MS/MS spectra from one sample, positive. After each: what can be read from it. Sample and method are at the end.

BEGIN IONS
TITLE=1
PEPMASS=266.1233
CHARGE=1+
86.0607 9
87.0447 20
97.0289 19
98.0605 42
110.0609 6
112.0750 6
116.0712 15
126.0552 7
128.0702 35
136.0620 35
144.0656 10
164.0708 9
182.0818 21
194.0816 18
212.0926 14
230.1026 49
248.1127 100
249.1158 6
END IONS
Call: The ion is C10H20NO7+. Class: Carboxylic acids and derivatives. Confidence 1.00. Retention time: 13 s.
Peaks:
- 248.1127: C10H18NO6+ loss of H2O
- 230.1026: C10H16NO5+ loss of 2 H2O
- 212.0926: C10H14NO4+ loss of 3 H2O
- 194.0816: C10H12NO3+ loss of H8O4
- 182.0818: C9H12NO3+ loss of CH8O4
- 164.0708: C9H10NO2+
- 144.0656: C6H10NO3+
- 128.0702: C6H10NO2+
- 126.0552: C6H8NO2+
- 116.0712: C5H10NO2+
- 112.0750: C6H10NO+
- 110.0609: C6H8NO+
- 98.0605: C5H8NO+
- 97.0289: C5H5O2+
- 87.0447: C4H7O2+
- 86.0607: C4H8NO+

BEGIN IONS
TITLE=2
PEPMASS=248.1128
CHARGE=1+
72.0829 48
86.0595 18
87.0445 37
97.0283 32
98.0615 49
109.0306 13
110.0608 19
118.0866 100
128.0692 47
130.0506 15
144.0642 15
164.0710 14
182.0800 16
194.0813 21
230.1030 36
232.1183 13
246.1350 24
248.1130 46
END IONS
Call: The ion is C10H18NO6+. Confidence 0.99. Retention time: 17 s.
Peaks:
- 248.1130: C10H18NO6+ precursor
- 230.1030: C10H16NO5+ loss of H2O
- 194.0813: C10H12NO3+ loss of 3 H2O
- 164.0710: C9H10NO2+ loss of CH8O4
- 130.0506: C5H8NO3+
- 118.0866: C5H12NO2+
- 110.0608: C6H8NO+
- 97.0283: C5H5O2+
- 87.0445: C4H7O2+
- 86.0595: C4H8NO+

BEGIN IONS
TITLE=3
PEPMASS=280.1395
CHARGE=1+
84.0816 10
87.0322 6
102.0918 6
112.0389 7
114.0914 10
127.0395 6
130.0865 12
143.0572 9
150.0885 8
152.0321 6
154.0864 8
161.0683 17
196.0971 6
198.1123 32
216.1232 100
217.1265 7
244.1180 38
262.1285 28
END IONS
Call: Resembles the [M+H]+ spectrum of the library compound (CC(C)(C)C(N)C(=O)OCC(=O)C(O)C(O)C(O)CO, m/z 294.1547); the precursor differs by -CH2. Formula C11H21NO7, [M+H]+. Treat the relationship as a lead only. Retention time: 18 s.
Peaks:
- 262.1285: C11H20NO6+ loss of H2O
- 244.1180: C11H18NO5+ loss of 2 H2O
- 216.1232: C10H18NO4+ loss of CH2O2 + H2O
- 198.1123: C10H16NO3+ loss of CH6O4
- 196.0971: C10H14NO3+ loss of CH8O4
- 154.0864: C8H12NO2+
- 130.0865: C6H12NO2+
- 114.0914: C6H12NO+
- 102.0918: C5H12NO+
- 84.0816: C5H10N+

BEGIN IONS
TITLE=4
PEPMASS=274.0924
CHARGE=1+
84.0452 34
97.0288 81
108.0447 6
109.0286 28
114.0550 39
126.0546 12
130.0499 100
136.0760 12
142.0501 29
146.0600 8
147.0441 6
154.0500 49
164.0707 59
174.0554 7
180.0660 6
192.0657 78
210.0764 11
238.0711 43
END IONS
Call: Likely formula C11H15NO7 ([M+H]+, ion C11H16NO7+). Confidence 0.75. Retention time: 18 s.
Peaks:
- 238.0711: C11H12NO5+ loss of 2 H2O
- 210.0764: C10H12NO4+ loss of CH2O2 + H2O
- 192.0657: C10H10NO3+ loss of CH6O4
- 180.0660: C9H10NO3+ loss of C2H6O4
- 174.0554: C10H8NO2+
- 164.0707: C9H10NO2+
- 154.0500: C7H8NO3+
- 147.0441: C9H7O2+
- 146.0600: C9H8NO+
- 142.0501: C6H8NO3+
- 136.0760: C8H10NO+
- 130.0499: C5H8NO3+
- 126.0546: C6H8NO2+
- 114.0550: C5H8NO2+
- 109.0286: C6H5O2+
- 108.0447: C6H6NO+
- 97.0288: C5H5O2+
- 84.0452: C4H6NO+
Structure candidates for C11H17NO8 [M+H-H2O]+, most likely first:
- O=C(O)C1CCC(=O)N1CC1(O)OCC(O)C(O)C1O, p=0.08
- N-Fructosyl pyroglutamate, O=C(O)C1CCC(=O)N1CC1(O)OC(CO)C(O)C1O, p=0.07
- none of these, p=0.85

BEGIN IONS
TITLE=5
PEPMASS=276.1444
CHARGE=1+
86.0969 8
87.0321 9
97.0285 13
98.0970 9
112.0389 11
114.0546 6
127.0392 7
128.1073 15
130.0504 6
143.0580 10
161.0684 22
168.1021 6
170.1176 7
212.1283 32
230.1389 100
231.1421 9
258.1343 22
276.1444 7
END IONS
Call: The ion is C12H22NO6+. Confidence 1.00. Retention time: 20 s.
Peaks:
- 276.1444: C12H22NO6+ precursor
- 258.1343: C12H20NO5+ loss of H2O
- 230.1389: C11H20NO4+ loss of CH2O2
- 212.1283: C11H18NO3+ loss of CH2O2 + H2O
- 170.1176: C9H16NO2+
- 168.1021: C9H14NO2+
- 130.0504: C5H8NO3+
- 128.1073: C7H14NO+
- 127.0392: C6H7O3+
- 114.0546: C5H8NO2+
- 112.0389: C5H6NO2+
- 98.0970: C6H12N+
- 97.0285: C5H5O2+
- 86.0969: C5H12N+

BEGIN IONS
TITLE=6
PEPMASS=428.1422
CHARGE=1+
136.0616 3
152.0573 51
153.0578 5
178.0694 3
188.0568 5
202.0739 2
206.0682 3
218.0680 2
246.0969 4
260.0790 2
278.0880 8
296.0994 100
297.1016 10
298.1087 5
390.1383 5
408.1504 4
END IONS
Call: Likely formula C16H21N5O9 ([M+H]+, ion C16H22N5O9+). Confidence 0.91. Retention time: 23 s.
Peaks:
- 296.0994: C11H14N5O5+
- 246.0969: C10H16NO6+
- 188.0568: C8H6N5O+
- 152.0573: C5H6N5O+
Structure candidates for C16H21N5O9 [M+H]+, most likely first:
- O=C1OC(CO)C(O)CC1Nc1nc2c(ncn2C2OC(CO)C(O)C2O)c(=O)[nH]1, p=0.18
- none of these, p=0.82

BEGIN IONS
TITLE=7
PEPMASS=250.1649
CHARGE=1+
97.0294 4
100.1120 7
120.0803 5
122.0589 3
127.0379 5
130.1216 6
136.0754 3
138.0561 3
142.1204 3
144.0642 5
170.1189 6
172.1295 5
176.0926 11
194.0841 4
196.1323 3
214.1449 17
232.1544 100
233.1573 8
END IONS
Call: Likely formula C11H23NO5 ([M+H]+, ion C11H24NO5+). Confidence 0.96. Retention time: 24 s.
Peaks:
- 232.1544: C11H22NO4+ loss of H2O
- 176.0926: C7H14NO4+ loss of C4H10O
- 120.0803: C8H10N+
- 100.1120: C6H14N+
Structure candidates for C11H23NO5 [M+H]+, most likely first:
- 3,4,5,6-tetrahydroxy-2-(pentylamino)hexanal, CCCCCNC(C=O)C(O)C(O)C(O)CO, p=0.17
- CC(C)CCNC(C=O)C(O)C(O)C(O)CO (in silico), p=0.06
- CC(C)CCNCC1OC(O)(CO)C(O)C1O, p=0.04
- none of these, p=0.73

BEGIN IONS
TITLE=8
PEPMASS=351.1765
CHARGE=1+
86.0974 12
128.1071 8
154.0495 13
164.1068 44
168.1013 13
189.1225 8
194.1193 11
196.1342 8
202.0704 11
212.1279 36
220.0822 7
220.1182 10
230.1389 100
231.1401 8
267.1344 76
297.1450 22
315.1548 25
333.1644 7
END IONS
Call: Likely formula C14H26N2O8 ([M+H]+, ion C14H27N2O8+). Confidence 0.99. Retention time: 24 s.
Peaks:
- 333.1644: C14H25N2O7+ loss of H2O
- 315.1548: C14H23N2O6+ loss of 2 H2O
- 297.1450: C14H21N2O5+ loss of 3 H2O
- 267.1344: C13H19N2O4+ loss of CH8O4
- 230.1389: C11H20NO4+
- 220.1182: C9H18NO5+
- 220.0822: C8H14NO6+
- 212.1279: C11H18NO3+
- 202.0704: C8H12NO5+
- 196.1342: C11H18NO2+
- 189.1225: C8H17N2O3+
- 168.1013: C9H14NO2+
- 164.1068: C10H14NO+
- 154.0495: C7H8NO3+
- 128.1071: C7H14NO+
- 86.0974: C5H12N+
Structure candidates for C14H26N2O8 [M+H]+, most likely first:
- CC(C)CC(NCC(=O)C(O)C(O)C(O)CO)C(=O)NCC(=O)O (in silico), p=0.10
- CCC(C)C(NCC(=O)C(O)C(O)C(O)CO)C(=O)NCC(=O)O (in silico), p=0.04
- none of these, p=0.86

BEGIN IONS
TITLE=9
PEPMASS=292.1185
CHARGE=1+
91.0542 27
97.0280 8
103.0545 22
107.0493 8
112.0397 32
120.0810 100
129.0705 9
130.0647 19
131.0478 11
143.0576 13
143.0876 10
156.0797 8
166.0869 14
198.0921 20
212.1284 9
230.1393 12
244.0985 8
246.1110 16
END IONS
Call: The ion is C15H18NO5+. Class: Carboxylic acids and derivatives. Confidence 0.93. Retention time: 31 s.
Peaks:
- 198.0921: C13H12NO+ loss of C2H6O4
- 166.0869: C9H12NO2+
- 130.0647: C9H8N+
- 129.0705: C10H9+
- 120.0810: C8H10N+
- 112.0397: C5H6NO2+
- 107.0493: C7H7O+
- 103.0545: C8H7+
- 97.0280: C5H5O2+
- 91.0542: C7H7+

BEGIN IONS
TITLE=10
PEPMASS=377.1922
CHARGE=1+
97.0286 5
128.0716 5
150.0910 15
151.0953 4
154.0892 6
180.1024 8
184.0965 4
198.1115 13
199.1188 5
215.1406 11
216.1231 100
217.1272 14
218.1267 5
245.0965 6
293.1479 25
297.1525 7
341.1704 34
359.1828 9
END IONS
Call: Likely formula C16H28N2O8 ([M+H]+, ion C16H29N2O8+). Confidence 0.97. Retention time: 39 s.
Peaks:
- 341.1704: C16H25N2O6+ loss of 2 H2O
- 216.1231: C10H18NO4+
- 198.1115: C10H16NO3+
- 184.0965: C9H14NO3+
- 180.1024: C10H14NO2+
- 150.0910: C9H12NO+
- 97.0286: C5H5O2+
Structure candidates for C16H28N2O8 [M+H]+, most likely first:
- CC(C)C(NCC(=O)C(O)C(O)C(O)CO)C(=O)N1CCCC1C(=O)O (in silico), p=0.14
- none of these, p=0.86

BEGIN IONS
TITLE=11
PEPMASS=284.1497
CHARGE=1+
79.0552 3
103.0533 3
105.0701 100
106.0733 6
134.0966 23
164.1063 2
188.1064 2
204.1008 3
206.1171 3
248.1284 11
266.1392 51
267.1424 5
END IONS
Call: Likely formula C14H21NO5 ([M+H]+, ion C14H22NO5+). Confidence 0.97. Retention time: 40 s.
Peaks:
- 266.1392: C14H20NO4+ loss of H2O
- 248.1284: C14H18NO3+ loss of 2 H2O
- 134.0966: C9H12N+
- 105.0701: C8H9+
Structure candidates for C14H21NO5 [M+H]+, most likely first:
- 3,4,5,6-tetrahydroxy-2-(2-phenylethylamino)hexanal, O=CC(NCCc1ccccc1)C(O)C(O)C(O)CO, p=0.14
- OCC1OC(O)(CNCCc2ccccc2)C(O)C1O (in silico), p=0.05
- OC1COC(O)(CNCCc2ccccc2)C(O)C1O (in silico), p=0.05
- OCC1(O)OC(CNCCc2ccccc2)C(O)C1O, p=0.03
- none of these, p=0.73

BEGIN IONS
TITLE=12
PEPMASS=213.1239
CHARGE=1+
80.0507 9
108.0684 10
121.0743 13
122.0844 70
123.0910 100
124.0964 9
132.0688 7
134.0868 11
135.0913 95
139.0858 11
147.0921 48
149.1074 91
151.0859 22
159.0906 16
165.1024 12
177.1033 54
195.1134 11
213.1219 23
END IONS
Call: Likely formula C10H16N2O3 ([M+H]+, ion C10H17N2O3+). Confidence 0.99. Retention time: 40 s.
Peaks:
- 213.1219: C10H17N2O3+ precursor
- 195.1134: C10H15N2O2+ loss of H2O
- 165.1024: C9H13N2O+ loss of CH4O2
- 151.0859: C8H11N2O+ loss of C2H6O2
- 149.1074: C9H13N2+ loss of CH2O2 + H2O
- 147.0921: C9H11N2+ loss of CH6O3
- 139.0858: C7H11N2O+ loss of C3H6O2
- 135.0913: C8H11N2+ loss of C2H6O3
- 123.0910: C7H11N2+ loss of C3H6O3
- 122.0844: C7H10N2+•
Structure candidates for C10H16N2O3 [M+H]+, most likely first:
- 4-(5,6-dimethylpyrazin-2-yl)butane-1,2,3-triol, Cc1ncc(CC(O)C(O)CO)nc1C, p=0.13
- Cc1cnc(C)c(CC(O)C(O)CO)n1 (in silico), p=0.06
- Cc1cnc(CC(O)C(O)CO)c(C)n1 (in silico), p=0.03
- none of these, p=0.78

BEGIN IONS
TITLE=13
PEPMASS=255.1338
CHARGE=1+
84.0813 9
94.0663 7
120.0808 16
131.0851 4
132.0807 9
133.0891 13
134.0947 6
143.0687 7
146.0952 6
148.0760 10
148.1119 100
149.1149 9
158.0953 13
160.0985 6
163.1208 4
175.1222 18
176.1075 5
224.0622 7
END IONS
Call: Likely formula C12H18N2O4 ([M+H]+, ion C12H19N2O4+). Confidence 0.91. Retention time: 44 s.
Peaks:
- 176.1075: C11H14NO+ loss of CH5NO3
- 175.1222: C11H15N2+ loss of CH4O4
- 148.1119: C10H14N+
- 148.0760: C9H10NO+
- 133.0891: C9H11N+•
- 132.0807: C9H10N+
- 131.0851: C10H11+
- 120.0808: C8H10N+
- 84.0813: C5H10N+
Structure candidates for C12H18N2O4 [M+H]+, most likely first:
- pyrraline, NC(CCCCn1c(C=O)ccc1CO)C(=O)O, p=0.30
- none of these, p=0.70

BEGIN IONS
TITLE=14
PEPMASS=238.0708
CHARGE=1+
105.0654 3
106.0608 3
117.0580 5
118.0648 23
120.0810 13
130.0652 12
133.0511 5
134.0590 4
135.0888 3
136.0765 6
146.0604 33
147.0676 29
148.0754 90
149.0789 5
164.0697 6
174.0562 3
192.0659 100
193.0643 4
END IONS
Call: Likely formula C11H11NO5 ([M+H]+, ion C11H12NO5+). Confidence 0.98. Retention time: 52 s.
Peaks:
- 192.0659: C10H10NO3+ loss of CH2O2
- 164.0697: C9H10NO2+ loss of C2H2O3
- 148.0754: C9H10NO+ loss of C2H2O4
- 147.0676: C9H9NO+•
- 146.0604: C9H8NO+ loss of C2H4O4
- 136.0765: C8H10NO+
- 130.0652: C9H8N+
- 120.0810: C8H10N+
- 118.0648: C8H8N+
Structure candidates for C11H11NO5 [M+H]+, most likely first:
- O=C(O)CC1=C(c2ccoc2)CNC1C(=O)O, p=0.17
- none of these, p=0.83

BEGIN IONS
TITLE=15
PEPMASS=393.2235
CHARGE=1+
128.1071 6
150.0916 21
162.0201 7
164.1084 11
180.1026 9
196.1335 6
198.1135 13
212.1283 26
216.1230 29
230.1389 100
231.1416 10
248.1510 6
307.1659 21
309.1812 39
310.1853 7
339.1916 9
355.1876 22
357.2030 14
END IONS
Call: Likely formula C17H32N2O8 ([M+H]+, ion C17H33N2O8+). Class: Carboxylic acids and derivatives. Confidence 0.93. Retention time: 58 s.
Peaks:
- 357.2030: C17H29N2O6+ loss of 2 H2O
- 339.1916: C17H27N2O5+ loss of 3 H2O
- 309.1812: C16H25N2O4+ loss of CH8O4
- 307.1659: C16H23N2O4+ loss of CH10O4
- 230.1389: C11H20NO4+
- 216.1230: C10H18NO4+
- 212.1283: C11H18NO3+
- 198.1135: C10H16NO3+
- 196.1335: C11H18NO2+
- 180.1026: C10H14NO2+
- 150.0916: C9H12NO+
- 128.1071: C7H14NO+

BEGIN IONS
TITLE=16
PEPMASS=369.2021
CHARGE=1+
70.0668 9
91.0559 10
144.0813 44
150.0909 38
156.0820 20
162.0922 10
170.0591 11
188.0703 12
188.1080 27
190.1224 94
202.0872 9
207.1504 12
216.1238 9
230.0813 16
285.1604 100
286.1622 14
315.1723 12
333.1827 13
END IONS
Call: Likely formula C18H28N2O6 ([M+H]+, ion C18H29N2O6+). Confidence 0.93. Retention time: 61 s.
Peaks:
- 285.1604: C17H21N2O2+ loss of CH8O4
- 216.1238: C10H18NO4+
- 202.0872: C12H12NO2+
- 190.1224: C12H16NO+
- 188.0703: C11H10NO2+
- 162.0922: C10H12NO+
- 150.0909: C9H12NO+
- 144.0813: C10H10N+
Structure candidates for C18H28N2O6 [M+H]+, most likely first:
- O=C(Cc1ccccc1)NCCCCNCC(=O)C(O)C(O)C(O)CO (in silico), p=0.19
- none of these, p=0.81

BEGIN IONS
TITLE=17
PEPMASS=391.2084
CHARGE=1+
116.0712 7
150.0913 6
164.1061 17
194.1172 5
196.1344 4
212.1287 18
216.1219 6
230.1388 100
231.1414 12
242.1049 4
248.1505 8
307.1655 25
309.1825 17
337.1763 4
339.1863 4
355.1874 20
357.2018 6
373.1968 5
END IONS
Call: Likely formula C17H30N2O8 ([M+H]+, ion C17H31N2O8+). Class: Carboxylic acids and derivatives. Confidence 0.92. Retention time: 66 s.
Peaks:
- 373.1968: C17H29N2O7+ loss of H2O
- 355.1874: C17H27N2O6+ loss of 2 H2O
- 337.1763: C17H25N2O5+ loss of 3 H2O
- 307.1655: C16H23N2O4+ loss of CH8O4
- 230.1388: C11H20NO4+
- 212.1287: C11H18NO3+
- 194.1172: C11H16NO2+
- 164.1061: C10H14NO+
- 150.0913: C9H12NO+
- 116.0712: C5H10NO2+
Structure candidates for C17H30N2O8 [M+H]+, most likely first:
- CC(C)CC(NCC(=O)C(O)C(O)C(O)CO)C(=O)N1CCCC1C(=O)O (in silico), p=0.17
- CCC(C)C(NCC(=O)C(O)C(O)C(O)CO)C(=O)N1CCCC1C(=O)O (in silico), p=0.03
- none of these, p=0.80

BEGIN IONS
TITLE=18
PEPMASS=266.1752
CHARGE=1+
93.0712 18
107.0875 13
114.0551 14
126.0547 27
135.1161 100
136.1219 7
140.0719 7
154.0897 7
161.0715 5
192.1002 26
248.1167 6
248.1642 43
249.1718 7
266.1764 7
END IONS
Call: Likely formula C15H23NO3 ([M+H]+, ion C15H24NO3+). Confidence 0.95. Retention time: 81 s.
Peaks:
- 266.1764: C15H24NO3+ precursor
- 248.1642: C15H22NO2+ loss of H2O
- 135.1161: C10H15+
- 126.0547: C6H8NO2+
- 114.0551: C5H8NO2+

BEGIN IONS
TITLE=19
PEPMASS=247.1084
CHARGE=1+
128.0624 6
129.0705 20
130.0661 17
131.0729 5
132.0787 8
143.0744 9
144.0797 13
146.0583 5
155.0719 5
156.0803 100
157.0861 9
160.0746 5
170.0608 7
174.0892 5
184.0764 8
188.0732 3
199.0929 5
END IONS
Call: Likely formula C13H14N2O3 ([M+H]+, ion C13H15N2O3+). Confidence 0.99. Retention time: 84 s.
Peaks:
- 184.0764: C12H10NO+ loss of CH5NO2
- 170.0608: C11H8NO+ loss of C2H7NO2
- 156.0803: C11H10N+ loss of C2H5NO3
- 130.0661: C9H8N+
- 129.0705: C10H9+
Structure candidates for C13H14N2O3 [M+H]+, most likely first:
- O=C(O)C1Cc2c([nH]c3ccccc23)C(CO)N1, p=0.38
- 3-(2-acetyl-1H-indol-3-yl)-2-aminopropanoic acid, CC(=O)c1[nH]c2ccccc2c1CC(N)C(=O)O, p=0.04
- 3-(3-acetylindol-3-yl)-2-aminopropanoic acid, CC(=O)C1(CC(N)C(=O)O)C=Nc2ccccc21, p=0.03
- none of these, p=0.55

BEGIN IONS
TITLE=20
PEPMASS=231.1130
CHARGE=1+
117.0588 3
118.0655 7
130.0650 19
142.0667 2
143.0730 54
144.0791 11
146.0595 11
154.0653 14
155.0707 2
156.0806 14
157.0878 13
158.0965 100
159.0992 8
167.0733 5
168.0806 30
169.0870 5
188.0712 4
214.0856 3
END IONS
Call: [M+H]+, C13H14N2O2, CC1NC(C(=O)O)Cc2c1[nH]c1ccccc21, Tetrahydroharman-3-carboxylic acid [level 2] Regioisomers cannot be ruled out by MS2. Retention time: 109 s.
Peaks:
- 214.0856: C13H12NO2+ loss of NH3
- 188.0712: C11H10NO2+ loss of C2H5N
- 168.0806: C12H10N+ loss of CH5NO2
- 158.0965: C11H12N+ loss of C2H3NO2
- 157.0878: C11H11N+•
- 156.0806: C11H10N+ loss of C2H5NO2
- 154.0653: C11H8N+ loss of C2H7NO2
- 146.0595: C9H8NO+ loss of C4H7NO
- 143.0730: C10H9N+•
- 130.0650: C9H8N+ indolylmethyl (quinolinium)
- 118.0655: C8H8N+

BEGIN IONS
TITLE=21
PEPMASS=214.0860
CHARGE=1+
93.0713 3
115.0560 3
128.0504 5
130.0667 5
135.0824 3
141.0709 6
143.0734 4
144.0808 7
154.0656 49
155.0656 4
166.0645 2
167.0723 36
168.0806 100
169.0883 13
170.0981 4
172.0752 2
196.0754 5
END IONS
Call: Likely formula C13H11NO2 ([M+H]+, ion C13H12NO2+). Confidence 0.95. Retention time: 109 s.
Peaks:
- 196.0754: C13H10NO+ loss of H2O
- 169.0883: C12H11N+•
- 168.0806: C12H10N+ loss of CH2O2
- 167.0723: C12H9N+•
- 154.0656: C11H8N+ loss of C2H4O2
- 144.0808: C10H10N+ loss of C3H2O2
- 141.0709: C11H9+ loss of C2H3NO2
- 128.0504: C9H6N+ loss of C4H6O2
Structure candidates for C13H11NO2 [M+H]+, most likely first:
- 5-(1H-indol-3-yl)penta-2,4-dienoic acid, O=C(O)C=CC=Cc1c[nH]c2ccccc12, p=0.07
- 2-(3H-pyrrolo[1,2-a]indol-3-yl)acetic acid, O=C(O)CC1C=Cn2c1cc1ccccc12, p=0.05
- none of these, p=0.88

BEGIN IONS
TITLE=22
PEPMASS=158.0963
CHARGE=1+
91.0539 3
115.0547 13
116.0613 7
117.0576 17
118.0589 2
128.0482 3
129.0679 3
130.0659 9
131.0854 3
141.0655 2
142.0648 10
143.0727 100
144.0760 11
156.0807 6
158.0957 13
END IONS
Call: The ion is C11H12N+. Possibly formed in the source. Confidence 1.00. Retention time: 110 s.
Peaks:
- 158.0957: C11H12N+ precursor
- 143.0727: C10H9N+•
- 142.0648: C10H8N+ loss of CH4
- 130.0659: C9H8N+ loss of C2H4
- 117.0576: C8H7N+•
- 115.0547: C9H7+ loss of C2H5N

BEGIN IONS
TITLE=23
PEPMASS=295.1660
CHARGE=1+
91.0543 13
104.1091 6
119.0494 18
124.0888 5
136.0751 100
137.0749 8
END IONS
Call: [M+H]+ of C15H22N2O4: H-Tyr-Leu-OH, CC(C)CC(NC(=O)C(N)Cc1ccc(O)cc1)C(=O)O, or an isomer much like it. Class: Carboxylic acids and derivatives. Confidence 0.95. Retention time: 124 s.
Peaks:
- 136.0751: C8H10NO+
- 119.0494: C8H7O+
- 91.0543: C7H7+
Structure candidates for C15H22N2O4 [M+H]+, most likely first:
- H-Tyr-Leu-OH, CC(C)CC(NC(=O)C(N)Cc1ccc(O)cc1)C(=O)O, p=0.40
- H-Tyr-Ile-OH, CCC(C)C(NC(=O)C(N)Cc1ccc(O)cc1)C(=O)O, p=0.09
- none of these, p=0.51

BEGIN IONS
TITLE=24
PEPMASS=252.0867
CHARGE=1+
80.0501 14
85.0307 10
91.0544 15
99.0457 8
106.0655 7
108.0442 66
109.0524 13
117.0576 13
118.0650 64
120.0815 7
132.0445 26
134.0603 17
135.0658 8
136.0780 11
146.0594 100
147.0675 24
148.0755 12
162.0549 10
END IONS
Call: Likely formula C12H13NO5 ([M+H]+, ion C12H14NO5+). Confidence 0.83. Retention time: 132 s.
Peaks:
- 162.0549: C9H8NO2+ loss of C3H6O3
- 148.0755: C9H10NO+
- 147.0675: C9H9NO+•
- 146.0594: C9H8NO+
- 134.0603: C8H8NO+
- 132.0445: C8H6NO+
- 120.0815: C8H10N+
- 118.0650: C8H8N+
- 117.0576: C8H7N+•
- 109.0524: C6H7NO+•
- 108.0442: C6H6NO+
- 106.0655: C7H8N+
- 91.0544: C7H7+
- 80.0501: C5H6N+

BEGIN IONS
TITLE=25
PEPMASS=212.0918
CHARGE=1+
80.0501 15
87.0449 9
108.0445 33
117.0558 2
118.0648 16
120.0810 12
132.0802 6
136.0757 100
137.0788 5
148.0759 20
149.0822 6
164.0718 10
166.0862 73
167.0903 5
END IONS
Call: Likely formula C10H13NO4 ([M+H]+, ion C10H14NO4+). Confidence 0.96. Retention time: 144 s.
Peaks:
- 166.0862: C9H12NO2+ loss of CH2O2
- 148.0759: C9H10NO+ loss of CH2O2 + H2O
- 136.0757: C8H10NO+ loss of C2H4O3
- 132.0802: C9H10N+ loss of CH4O4
- 120.0810: C8H10N+ loss of C2H4O4
- 118.0648: C8H8N+ loss of C2H6O4
- 108.0445: C6H6NO+
- 87.0449: C4H7O2+
- 80.0501: C5H6N+
Structure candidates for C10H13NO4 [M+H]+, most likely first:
- 4-[2-formyl-5-(hydroxymethyl)pyrrol-1-yl]butanoic acid, O=Cc1ccc(CO)n1CCCC(=O)O, p=0.33
- 2-[2-formyl-5-(hydroxymethyl)pyrrol-1-yl]butanoic acid, CCC(C(=O)O)n1c(C=O)ccc1CO, p=0.04
- none of these, p=0.63

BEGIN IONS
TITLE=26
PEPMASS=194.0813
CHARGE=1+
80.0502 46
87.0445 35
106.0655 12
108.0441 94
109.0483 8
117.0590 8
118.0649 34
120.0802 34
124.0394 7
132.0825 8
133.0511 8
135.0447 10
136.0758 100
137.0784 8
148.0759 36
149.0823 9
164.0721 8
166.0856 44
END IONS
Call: The ion is C10H12NO3+. Confidence 0.99. Retention time: 145 s.
Peaks:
- 166.0856: C9H12NO2+ loss of CO
- 148.0759: C9H10NO+ loss of CH2O2
- 136.0758: C8H10NO+ loss of C2H2O2
- 135.0447: C8H7O2+ loss of C2H5NO
- 124.0394: C6H6NO2+ loss of C4H6O
- 120.0802: C8H10N+ loss of C2H2O3
- 118.0649: C8H8N+ loss of C2H4O3
- 108.0441: C6H6NO+ loss of C4H6O2
- 106.0655: C7H8N+ loss of C3H4O3
- 87.0445: C4H7O2+
- 80.0502: C5H6N+

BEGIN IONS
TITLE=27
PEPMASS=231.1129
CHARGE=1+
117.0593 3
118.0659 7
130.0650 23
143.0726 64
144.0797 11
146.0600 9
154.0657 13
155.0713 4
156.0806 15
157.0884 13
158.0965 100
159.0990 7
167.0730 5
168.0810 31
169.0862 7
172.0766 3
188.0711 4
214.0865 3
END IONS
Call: [M+H]+ of Tetrahydroharman-3-carboxylic acid (C13H14N2O2); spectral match. CC1NC(C(=O)O)Cc2c1[nH]c1ccccc21 A positional isomer or stereoisomer could give the same spectrum. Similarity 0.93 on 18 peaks. Retention time: 154 s.
Peaks:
- 214.0865: C13H12NO2+ loss of NH3
- 188.0711: C11H10NO2+ loss of C2H5N
- 168.0810: C12H10N+ loss of CH5NO2
- 158.0965: C11H12N+ loss of C2H3NO2
- 157.0884: C11H11N+•
- 156.0806: C11H10N+ loss of C2H5NO2
- 154.0657: C11H8N+ loss of C2H7NO2
- 146.0600: C9H8NO+ loss of C4H7NO
- 143.0726: C10H9N+•
- 130.0650: C9H8N+ indolylmethyl (quinolinium)
- 118.0659: C8H8N+

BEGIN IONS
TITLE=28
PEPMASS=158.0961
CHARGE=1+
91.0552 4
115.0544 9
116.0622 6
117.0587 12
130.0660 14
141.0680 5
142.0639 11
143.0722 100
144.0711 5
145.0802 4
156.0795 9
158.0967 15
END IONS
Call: The ion is C11H12N+. Possibly formed in the source. Confidence 0.98. Retention time: 155 s.
Peaks:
- 158.0967: C11H12N+ precursor
- 143.0722: C10H9N+•
- 130.0660: C9H8N+ loss of C2H4
- 115.0544: C9H7+ loss of C2H5N
- 91.0552: C7H7+ loss of C4H5N

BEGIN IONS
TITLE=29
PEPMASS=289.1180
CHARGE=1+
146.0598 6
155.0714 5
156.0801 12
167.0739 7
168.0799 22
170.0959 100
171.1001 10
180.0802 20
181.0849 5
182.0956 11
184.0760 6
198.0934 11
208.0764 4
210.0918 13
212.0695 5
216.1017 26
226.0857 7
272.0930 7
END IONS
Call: Likely formula C15H16N2O4 ([M+H]+, ion C15H17N2O4+). Confidence 0.99. Retention time: 158 s.
Peaks:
- 226.0857: C14H12NO2+ loss of CH5NO2
- 216.1017: C13H14NO2+ loss of C2H3NO2
- 210.0918: C14H12NO+ loss of CH5NO3
- 208.0764: C14H10NO+ loss of CH7NO3
- 184.0760: C12H10NO+
- 182.0956: C13H12N+
- 180.0802: C13H10N+
- 170.0959: C12H12N+
- 168.0799: C12H10N+
- 156.0801: C11H10N+
- 146.0598: C9H8NO+
Structure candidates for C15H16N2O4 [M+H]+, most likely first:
- O=C(O)CCC1NC(C(=O)O)Cc2c1[nH]c1ccccc21, p=0.49
- O=C(O)CCC1(C(=O)O)NCCc2c1[nH]c1ccccc21, p=0.09
- none of these, p=0.42

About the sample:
Organism: Solanum lycopersicum
Mass spectrometer: maXis
Method: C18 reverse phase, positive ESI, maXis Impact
Organic: yes
Setting: Grocery Store
Treatment: sundried
Material: tomato fruit
Extract: ethanol-water (19:1)
Strain: cherry tomato
Dataset: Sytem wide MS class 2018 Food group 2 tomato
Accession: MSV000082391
